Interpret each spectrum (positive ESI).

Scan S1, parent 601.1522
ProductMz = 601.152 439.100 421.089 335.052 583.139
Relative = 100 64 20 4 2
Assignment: Likely formula C27H30O14 ([M+Na]+, ion C27H30NaO14+). Likely class: Flavonoids. Retention 265 s.
Peak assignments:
  335.052 = C17H12NaO6+
  421.089 = C21H18NaO8+
  439.100 = C21H20NaO9+
  601.152 = C27H30NaO14+ (precursor)

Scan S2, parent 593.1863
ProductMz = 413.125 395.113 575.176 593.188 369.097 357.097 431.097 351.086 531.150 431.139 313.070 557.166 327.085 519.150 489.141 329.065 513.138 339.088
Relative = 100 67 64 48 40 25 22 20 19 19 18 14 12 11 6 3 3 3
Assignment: The ion is C28H33O14+. Likely class: Flavonoids. Retention 265 s.
Peak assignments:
  313.070 = C17H13O6+
  327.085 = C18H15O6+
  351.086 = C20H15O6+
  357.097 = C19H17O7+
  369.097 = C20H17O7+
  395.113 = C22H19O7+
  413.125 = C22H21O8+
  431.097 = C21H19O10+
  489.141 = C24H25O11+
  519.150 = C25H27O12+ loss of C3H6O2
  531.150 = C26H27O12+ loss of C2H6O2
  557.166 = C28H29O12+ loss of 2 H2O
  575.176 = C28H31O13+ loss of H2O
  593.188 = C28H33O14+ (precursor)

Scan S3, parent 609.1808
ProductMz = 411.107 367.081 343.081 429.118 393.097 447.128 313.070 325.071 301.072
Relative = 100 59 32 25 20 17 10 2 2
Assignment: Likely formula C28H32O15 ([M+H]+, ion C28H33O15+). Likely class: Flavonoids. Retention 266 s.
Peak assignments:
  313.070 = C17H13O6+
  343.081 = C18H15O7+
  367.081 = C20H15O7+
  411.107 = C22H19O8+
  429.118 = C22H21O9+
  447.128 = C22H23O10+

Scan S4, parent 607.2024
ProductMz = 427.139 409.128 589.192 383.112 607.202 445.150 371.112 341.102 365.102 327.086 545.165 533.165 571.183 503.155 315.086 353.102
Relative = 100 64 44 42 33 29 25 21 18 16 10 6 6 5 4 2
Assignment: Likely formula C29H34O14 ([M+H]+, ion C29H35O14+). Likely class: Flavonoids. Retention 267 s.
Peak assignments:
  315.086 = C17H15O6+
  327.086 = C18H15O6+
  341.102 = C19H17O6+
  365.102 = C21H17O6+
  371.112 = C20H19O7+
  383.112 = C21H19O7+
  409.128 = C23H21O7+
  427.139 = C23H23O8+
  445.150 = C23H25O9+
  503.155 = C25H27O11+
  533.165 = C26H29O12+ loss of C3H6O2
  545.165 = C27H29O12+ loss of C2H6O2
  571.183 = C29H31O12+ loss of 2 H2O
  589.192 = C29H33O13+ loss of H2O
  607.202 = C29H35O14+ (precursor)

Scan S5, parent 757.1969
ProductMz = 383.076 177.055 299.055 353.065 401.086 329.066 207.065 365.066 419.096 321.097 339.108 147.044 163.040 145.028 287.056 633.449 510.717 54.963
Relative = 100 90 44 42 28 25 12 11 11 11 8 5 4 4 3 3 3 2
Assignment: Likely formula C36H36O18 ([M+H]+, ion C36H37O18+). Likely class: Flavonoids. Retention 267 s.
Peak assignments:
  147.044 = C9H7O2+
  177.055 = C10H9O3+
  207.065 = C11H11O4+
  299.055 = C16H11O6+
  321.097 = C16H17O7+
  329.066 = C17H13O7+
  339.108 = C16H19O8+
  353.065 = C19H13O7+
  365.066 = C20H13O7+
  383.076 = C20H15O8+
  401.086 = C20H17O9+
  419.096 = C20H19O10+

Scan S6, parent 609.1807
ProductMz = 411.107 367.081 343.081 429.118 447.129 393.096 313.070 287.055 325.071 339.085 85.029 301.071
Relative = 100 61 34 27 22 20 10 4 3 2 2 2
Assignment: Likely formula C28H32O15 ([M+H]+, ion C28H33O15+). Likely class: Flavonoids. Retention 268 s.
Peak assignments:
  313.070 = C17H13O6+
  343.081 = C18H15O7+
  367.081 = C20H15O7+
  411.107 = C22H19O8+
  429.118 = C22H21O9+
  447.129 = C22H23O10+

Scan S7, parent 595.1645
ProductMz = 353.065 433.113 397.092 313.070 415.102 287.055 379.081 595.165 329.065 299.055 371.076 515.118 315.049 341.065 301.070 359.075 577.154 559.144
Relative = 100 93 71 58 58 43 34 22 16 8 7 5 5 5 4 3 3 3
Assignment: The ion is C27H31O15+. Retention 268 s.
Peak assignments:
  287.055 = C15H11O6+
  299.055 = C16H11O6+
  313.070 = C17H13O6+
  315.049 = C16H11O7+
  329.065 = C17H13O7+
  341.065 = C18H13O7+
  353.065 = C19H13O7+
  371.076 = C19H15O8+
  397.092 = C21H17O8+
  415.102 = C21H19O9+
  433.113 = C21H21O10+
  515.118 = C25H23O12+ loss of C2H8O3
  595.165 = C27H31O15+ (precursor)

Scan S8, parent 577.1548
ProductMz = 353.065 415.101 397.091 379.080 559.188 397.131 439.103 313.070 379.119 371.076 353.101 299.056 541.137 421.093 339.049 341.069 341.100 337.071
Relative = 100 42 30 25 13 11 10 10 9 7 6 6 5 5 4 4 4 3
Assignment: Likely formula C27H28O14 ([M+H]+, ion C27H29O14+). Likely class: Flavonoids. Retention 268 s.
Peak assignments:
  299.056 = C16H11O6+
  313.070 = C17H13O6+
  339.049 = C18H11O7+
  353.065 = C19H13O7+
  353.101 = C20H17O6+
  371.076 = C19H15O8+
  379.080 = C21H15O7+
  379.119 = C22H19O6+
  397.091 = C21H17O8+
  397.131 = C22H21O7+
  415.101 = C21H19O9+
  439.103 = C23H19O9+
  541.137 = C27H25O12+ loss of 2 H2O

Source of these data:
Species: Saccharum officinarum
Instrument: Orbitrap Fusion
Sample: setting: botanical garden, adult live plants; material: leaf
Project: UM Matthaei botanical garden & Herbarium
Keywords: Plant peptides
Repository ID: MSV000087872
